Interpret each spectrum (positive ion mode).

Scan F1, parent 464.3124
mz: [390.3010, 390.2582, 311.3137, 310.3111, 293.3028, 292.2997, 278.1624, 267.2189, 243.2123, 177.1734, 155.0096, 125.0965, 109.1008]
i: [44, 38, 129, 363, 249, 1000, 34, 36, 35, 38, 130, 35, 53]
label: [null, null, null, "C20H40NO+", null, "C20H38N+", null, null, null, null, "C3H8O5P+", null, null]
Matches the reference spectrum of LPE O-18:2: C23H46NO6P, ion [M+H]+. Class: ether lysophosphatidylethanolamine. It comes off at 407 s.

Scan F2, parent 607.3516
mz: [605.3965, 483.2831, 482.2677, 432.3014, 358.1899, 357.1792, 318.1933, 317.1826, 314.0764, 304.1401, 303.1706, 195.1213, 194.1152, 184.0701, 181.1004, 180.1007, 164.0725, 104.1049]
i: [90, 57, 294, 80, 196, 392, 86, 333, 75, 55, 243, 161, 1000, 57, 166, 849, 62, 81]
label: [null, null, "C32H36NO3+", null, "C23H24N3O+", "C20H25N2O4+", "C21H24N3+", null, "C15H12N3O5+", null, null, null, null, null, "C14H13+", "C10H14NO2+", null, null]
Likely formula C34H46N4O6 ([M+H]+, ion C34H47N4O6+). Likely class: Tetrapyrroles and derivatives. It comes off at 337 s.

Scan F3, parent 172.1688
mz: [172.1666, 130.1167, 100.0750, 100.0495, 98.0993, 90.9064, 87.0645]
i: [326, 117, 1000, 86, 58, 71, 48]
label: ["C10H22NO+ precursor", null, "C5H10NO+ (loss of C5H12)", null, null, null, null]
Likely formula C10H21NO ([M+H]+, ion C10H22NO+). It comes off at 287 s.
Chance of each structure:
WS-23, CNC(=O)C(C)(C(C)C)C(C)C as [M+H]+ (0.41)
4,4-dipropylmorpholin-4-ium, CCC[N+]1(CCC)CCOCC1 as [M]+ (0.08)
not listed (0.51)

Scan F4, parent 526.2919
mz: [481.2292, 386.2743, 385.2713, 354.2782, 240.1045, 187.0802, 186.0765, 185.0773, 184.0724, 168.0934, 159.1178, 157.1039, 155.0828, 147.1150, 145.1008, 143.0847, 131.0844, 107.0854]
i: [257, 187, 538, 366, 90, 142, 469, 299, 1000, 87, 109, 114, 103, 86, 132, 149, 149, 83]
label: ["C25H38O7P+ (loss of C2H7N)", null, "C25H37O3+", "C24H36NO+", null, null, "C8H12NO4+", null, null, null, null, null, "C5H16O3P+", "C11H15+", "C11H13+", "C11H11+", "C10H11+", "C8H11+"]
The ion is C27H45NO7P+. Likely class: Glycerophospholipids. It comes off at 375 s.

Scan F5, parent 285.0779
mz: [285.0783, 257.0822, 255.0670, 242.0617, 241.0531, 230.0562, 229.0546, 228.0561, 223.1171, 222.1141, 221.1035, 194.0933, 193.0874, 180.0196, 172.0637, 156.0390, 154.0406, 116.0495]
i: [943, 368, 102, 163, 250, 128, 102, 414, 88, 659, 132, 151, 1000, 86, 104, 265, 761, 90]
label: ["C16H14ClN2O+ precursor", "C15H14ClN2+ (loss of CO)", "C15H12ClN2+ (loss of CH2O)", null, "C14H10ClN2+ (loss of C2H4O)", null, null, "C14H11ClN+ (loss of C2H3NO)", null, null, null, null, null, "C9H7ClNO+", null, null, "C8H9ClN+", "C8H6N+"]
Likely formula C16H13ClN2O ([M+H]+, ion C16H14ClN2O+). Likely class: Benzodiazepines. It comes off at 303 s.

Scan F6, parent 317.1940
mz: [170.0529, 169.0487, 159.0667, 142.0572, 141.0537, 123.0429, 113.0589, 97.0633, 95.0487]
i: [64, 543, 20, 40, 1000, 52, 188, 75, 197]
label: [null, "C8H9O4+", null, null, "C7H9O3+", "C7H7O2+", "C6H9O2+", "C6H9O+", "C6H7O+"]
Likely formula C16H28O6 ([M+H]+, ion C16H29O6+). It comes off at 347 s.

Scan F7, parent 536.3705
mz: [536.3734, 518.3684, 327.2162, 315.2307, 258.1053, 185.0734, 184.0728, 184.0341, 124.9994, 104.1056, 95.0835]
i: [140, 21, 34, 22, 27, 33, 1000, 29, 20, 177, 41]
label: ["C27H55NO7P+ precursor", null, null, null, null, null, null, null, null, "C5H14NO+", null]
Level 3: LPC 19:1 | C27H54NO7P | [M+H]+. It comes off at 423 s.

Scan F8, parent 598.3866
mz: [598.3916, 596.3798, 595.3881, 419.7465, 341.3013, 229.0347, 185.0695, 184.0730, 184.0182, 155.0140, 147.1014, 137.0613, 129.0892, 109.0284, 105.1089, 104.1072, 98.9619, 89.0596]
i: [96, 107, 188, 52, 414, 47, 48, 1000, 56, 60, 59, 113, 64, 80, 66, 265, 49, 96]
label: [null, null, null, null, "C21H41O3+", null, null, null, null, null, "C7H15O3+", null, "C7H13O2+", "C6H5O2+", null, "C5H14NO+", null, null]
Fragments are those of a lysophosphatidylcholine. Mass fits LPC 24:5, C32H56NO7P, as [M+H]+. It comes off at 421 s.

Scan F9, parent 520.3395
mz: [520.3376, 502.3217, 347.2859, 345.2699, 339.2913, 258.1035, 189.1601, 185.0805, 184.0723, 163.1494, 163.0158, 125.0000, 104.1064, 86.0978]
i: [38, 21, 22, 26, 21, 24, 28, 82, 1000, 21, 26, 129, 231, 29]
label: ["C26H51NO7P+ precursor", null, null, null, null, null, null, "C9H13O4+", null, null, null, "C2H6O4P+", "C5H14NO+", null]
Level 3: LPC 18:2 | C26H50NO7P | [M+H]+. It comes off at 445 s.

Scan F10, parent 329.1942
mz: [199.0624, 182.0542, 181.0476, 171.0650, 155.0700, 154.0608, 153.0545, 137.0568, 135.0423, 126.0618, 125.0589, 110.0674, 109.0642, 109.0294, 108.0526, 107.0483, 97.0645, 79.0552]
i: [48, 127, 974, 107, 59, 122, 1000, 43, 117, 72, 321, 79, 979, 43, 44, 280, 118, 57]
label: [null, null, "C9H9O4+", "C8H11O4+", "C8H11O3+", null, "C8H9O3+", null, "C8H7O2+", null, "C7H9O2+", null, "C7H9O+", null, null, "C7H7O+", "C6H9O+", null]
Likely formula C17H28O6 ([M+H]+, ion C17H29O6+). Likely class: Carboxylic acids and derivatives. It comes off at 361 s.
Chance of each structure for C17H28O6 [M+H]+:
3,5-bis(butoxycarbonyl)cyclohexane-1-carboxylic acid, CCCCOC(=O)C1CC(C(=O)O)CC(C(=O)OCCCC)C1 (0.08)
CC(C)COC(=O)C1CCCC(C(=O)O)C1C(=O)OCC(C)C (0.06)
2,3-bis(butoxycarbonyl)cyclohexane-1-carboxylic acid, CCCCOC(=O)C1CCCC(C(=O)O)C1C(=O)OCCCC (0.06)
2,6-bis(butoxycarbonyl)cyclohexane-1-carboxylic acid, CCCCOC(=O)C1CCCC(C(=O)OCCCC)C1C(=O)O (0.05)
3,4-bis(butoxycarbonyl)cyclohexane-1-carboxylic acid, CCCCOC(=O)C1CCC(C(=O)O)CC1C(=O)OCCCC (0.05)
not listed (0.70)

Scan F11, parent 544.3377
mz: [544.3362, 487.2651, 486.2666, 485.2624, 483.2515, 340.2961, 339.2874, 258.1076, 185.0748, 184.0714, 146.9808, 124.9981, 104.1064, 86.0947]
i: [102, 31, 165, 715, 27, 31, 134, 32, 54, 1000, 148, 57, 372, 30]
label: ["C26H52NNaO7P+ precursor", null, null, "C23H43NaO7P+ (loss of C3H9N)", null, null, null, null, null, null, "C2H5NaO4P+", null, "C5H14NO+", null]
The ion is C26H52NNaO7P+. Likely class: Glycerophospholipids. It comes off at 406 s.

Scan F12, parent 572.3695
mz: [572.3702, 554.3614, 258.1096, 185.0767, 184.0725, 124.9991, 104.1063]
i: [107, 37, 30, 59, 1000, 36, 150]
label: ["C30H55NO7P+ precursor", null, null, null, null, null, "C5H14NO+"]
[M+H]+ of LPC 22:4, C30H54NO7P (rule-based lipid annotation). It comes off at 408 s.

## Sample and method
Organism or sample type: Homo sapiens
MS platform: maXis
Material: plasma
Data set: S aureus infection biomarkers
MassIVE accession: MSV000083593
